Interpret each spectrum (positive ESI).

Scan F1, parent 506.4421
  81.070,"8" (C6H9+)
  83.086,"20" (C6H11+)
  89.060,"100"
  95.086,"10" (C7H11+)
  97.101,"24" (C7H13+)
  111.117,"13" (C8H15+)
  133.086,"65"
  177.112,"15"
  239.149,"30" (C10H23O6+)
  489.416,"26" (C28H57O6+)
Interpretation: Ion C28H60NO6+, likely [M+NH4]+ of C28H56O6; structure open. Class: Organooxygen compounds. Confidence 0.98. tR 6.0 min.
Ranked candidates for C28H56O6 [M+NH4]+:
49% CCCCCCCCC=CCCCCCCCCOCCOCCOCCOCCOCCO
51% something else

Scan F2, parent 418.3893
  81.070,"5" (C6H9+)
  83.086,"20" (C6H11+)
  89.060,"100"
  95.086,"5" (C7H11+)
  97.101,"25" (C7H13+)
  107.070,"6" (C4H11O3+)
  111.117,"14" (C8H15+)
  133.086,"34"
  151.097,"78" (C6H15O4+)
  401.363,"6" (C24H49O4+)
Interpretation: Ion C24H52NO4+, likely [M+NH4]+ of C24H48O4; structure open. Class: Organooxygen compounds. Confidence 0.98. tR 6.0 min.
Ranked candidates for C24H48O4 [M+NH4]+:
44% 2-[2-[2-[(Z)-octadec-9-enoxy]ethoxy]ethoxy]ethanol, CCCCCCCCC=CCCCCCCCCOCCOCCOCCO
56% something else

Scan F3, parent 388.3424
  83.049,"4"
  101.060,"33" (C5H9O2+)
  111.044,"48" (C6H7O2+)
  129.055,"92" (C6H9O3+)
  147.065,"100" (C6H11O4+)
  241.180,"6"
  259.190,"7" (C14H27O4+)
Interpretation: The ion is C22H46NO4+. Class: Fatty Acyls. Confidence 1.00. tR 6.0 min.

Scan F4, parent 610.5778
  255.232,"20" (C16H31O2+)
  283.263,"100" (C18H35O2+)
  311.294,"17" (C20H39O2+)
  610.578,"34" (C38H76NO4+ (precursor))
Interpretation: The ion is C38H76NO4+. Confidence 1.00. tR 6.0 min.

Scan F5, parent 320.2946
  79.054,"29" (C6H7+)
  81.070,"51" (C6H9+)
  86.097,"24" (C5H12N+)
  90.091,"43" (C4H12NO+)
  91.054,"14" (C7H7+)
  93.070,"26" (C7H9+)
  95.086,"26" (C7H11+)
  107.086,"13" (C8H11+)
  121.101,"9" (C9H13+)
  320.294,"100" (C21H38NO+ (precursor))
Interpretation: The ion is C21H38NO+. Confidence 0.92. tR 6.1 min.

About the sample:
Organism or sample type: Amycolatopsis
MS platform: Q-Exactive
Study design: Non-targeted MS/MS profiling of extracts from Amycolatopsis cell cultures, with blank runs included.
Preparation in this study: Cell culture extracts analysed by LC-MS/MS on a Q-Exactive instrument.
Material: cell culture extract
Method: Q-Exactive LC-MS/MS
Dataset: Amycolatopsis Extracts
